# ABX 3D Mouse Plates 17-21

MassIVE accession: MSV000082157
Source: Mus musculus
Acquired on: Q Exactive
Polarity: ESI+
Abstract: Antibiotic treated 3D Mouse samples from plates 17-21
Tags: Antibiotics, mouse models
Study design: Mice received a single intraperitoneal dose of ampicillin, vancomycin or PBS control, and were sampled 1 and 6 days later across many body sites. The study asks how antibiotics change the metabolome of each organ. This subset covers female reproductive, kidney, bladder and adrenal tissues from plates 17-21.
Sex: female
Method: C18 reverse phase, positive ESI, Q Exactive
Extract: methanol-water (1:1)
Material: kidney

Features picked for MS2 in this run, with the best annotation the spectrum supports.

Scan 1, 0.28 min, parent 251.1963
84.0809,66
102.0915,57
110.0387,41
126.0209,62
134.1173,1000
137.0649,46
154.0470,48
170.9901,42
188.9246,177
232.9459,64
Composition C11H27N2O4+; not identified further. Class: Carboxylic acids and derivatives.
Structure candidates for C11H23NO4 [M+NH4]+, most likely first: tert-butyl N,N-bis(2-methoxyethyl)carbamate, COCCN(CCOC)C(=O)OC(C)(C)C, p=31% | other, p=69%
Peak assignments: 134.1173 C6H16NO2+ | 102.0915 C5H12NO+ | 84.0809 C5H10N+

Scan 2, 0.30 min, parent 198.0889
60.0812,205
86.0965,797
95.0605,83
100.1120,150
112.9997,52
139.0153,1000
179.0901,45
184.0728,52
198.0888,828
Composition C6H17NO4P+; not identified further.
Structure candidates for C6H16NO4P [M+H]+, most likely first: 2-[hydroxy(methoxy)phosphoryl]oxyethyl-trimethylazanium, COP(=O)([O-])OCC[N+](C)(C)C, p=17% | other, p=83%
Peak assignments: 198.0888 precursor | 184.0728 C5H15NO4P+ (CH2 lost) | 139.0153 C3H8O4P+ (C3H9N lost) | 112.9997 CH6O4P+ (C5H11N lost) | 100.1120 C6H14N+ (H3PO4 lost) | 86.0965 C5H12N+ | 60.0812 C3H10N+

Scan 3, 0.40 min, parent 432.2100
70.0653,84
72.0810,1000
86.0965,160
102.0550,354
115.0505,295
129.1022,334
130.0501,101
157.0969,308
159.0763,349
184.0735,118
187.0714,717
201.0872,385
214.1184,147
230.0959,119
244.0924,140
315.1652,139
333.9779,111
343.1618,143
C17H30N5O8+; most likely C17H29N5O8 as [M+H]+. No structure assigned. Class: Polypeptides.
Structure candidates for C17H29N5O8 [M+H]+, most likely first: CC(NC(=O)C(CCC(=O)O)NC(=O)CNC(=O)CNC(=O)C(N)C(C)C)C(=O)O (in silico), p=12% | other, p=88%
Peak assignments: 343.1618 C14H23N4O6+ (C3H7NO2 lost) | 315.1652 C13H23N4O5+ | 244.0924 C9H14N3O5+ | 214.1184 C9H16N3O3+ | 201.0872 C8H13N2O4+ | 187.0714 C7H11N2O4+ | 159.0763 C6H11N2O3+ | 157.0969 C7H13N2O2+ | 130.0501 C5H8NO3+ | 129.1022 C6H13N2O+ | 115.0505 C4H7N2O2+ | 102.0550 C4H8NO2+ | 86.0965 C5H12N+ | 72.0810 C4H10N+ | 70.0653 C4H8N+

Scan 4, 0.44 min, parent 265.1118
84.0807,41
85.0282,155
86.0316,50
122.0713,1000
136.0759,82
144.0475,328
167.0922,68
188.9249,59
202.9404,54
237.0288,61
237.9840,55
Composition C12H17N4OS+; not identified further. Class: Diazines.
Peak assignments: 167.0922 C7H11N4O+ (C5H6S lost) | 144.0475 C6H10NOS+ | 136.0759 C8H10NO+ | 122.0713 C6H8N3+ | 84.0807 C5H10N+

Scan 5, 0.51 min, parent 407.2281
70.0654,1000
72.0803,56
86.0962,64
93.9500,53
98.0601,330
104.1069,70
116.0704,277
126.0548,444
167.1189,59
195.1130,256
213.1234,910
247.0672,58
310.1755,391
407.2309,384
C20H31N4O5+; most likely C20H30N4O5 as [M+H]+. No structure assigned.
Structure candidates for C20H30N4O5 [M+H]+, most likely first: O=C(O)C1CCCN1C(=O)C1CCCN1C(=O)C1CCCN1C(=O)C1CCCN1 (in silico), p=22% | O=C(OC(=O)C1CCCN1C(=O)C1CCCN1)C1CCCN1C(=O)C1CCCN1, p=4% | other, p=74%
Peak assignments: 407.2309 precursor | 310.1755 C15H24N3O4+ (C5H7NO lost) | 213.1234 C10H17N2O3+ | 195.1130 C10H15N2O2+ | 126.0548 C6H8NO2+ | 116.0704 C5H10NO2+ | 104.1069 C5H14NO+ | 98.0601 C5H8NO+ | 86.0962 C5H12N+ | 72.0803 C4H10N+ | 70.0654 C4H8N+

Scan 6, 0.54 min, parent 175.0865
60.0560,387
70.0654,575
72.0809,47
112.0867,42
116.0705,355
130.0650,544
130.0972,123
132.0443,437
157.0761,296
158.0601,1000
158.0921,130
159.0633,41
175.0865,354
Composition C10H11N2O+; not identified further.
Peak assignments: 175.0865 precursor | 158.0601 C10H8NO+ (NH3 lost) | 157.0761 C10H9N2+ (H2O lost) | 132.0443 C8H6NO+ (C2H5N lost) | 130.0650 C9H8N+ (CH3NO lost) | 70.0654 C4H8N+

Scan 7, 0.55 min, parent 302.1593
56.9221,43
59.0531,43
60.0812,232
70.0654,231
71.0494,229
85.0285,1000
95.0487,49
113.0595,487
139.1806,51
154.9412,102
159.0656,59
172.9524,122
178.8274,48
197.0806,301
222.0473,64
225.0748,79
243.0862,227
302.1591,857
acylcarnitine; CAR 7:2;O2; C14H23NO6; [M+H]+.
Peak assignments: 302.1591 precursor | 243.0862 C11H15O6+ (C3H9N lost) | 225.0748 C11H13O5+ (C3H11NO lost) | 197.0806 C10H13O4+ | 159.0656 C7H11O4+ | 113.0595 C6H9O2+ | 95.0487 C6H7O+ | 85.0285 C4H5O2+ | 71.0494 C4H7O+ | 70.0654 C4H8N+ | 60.0812 C3H10N+

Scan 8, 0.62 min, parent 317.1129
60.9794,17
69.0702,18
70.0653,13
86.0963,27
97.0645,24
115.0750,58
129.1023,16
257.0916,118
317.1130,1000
Level 4: C16H16N2O5 | [M+H]+.
Peak assignments: 317.1130 precursor | 257.0916 C14H13N2O3+ (C2H4O2 lost) | 115.0750 C6H11O2+ | 97.0645 C6H9O+ | 70.0653 C4H8N+ | 69.0702 C5H9+
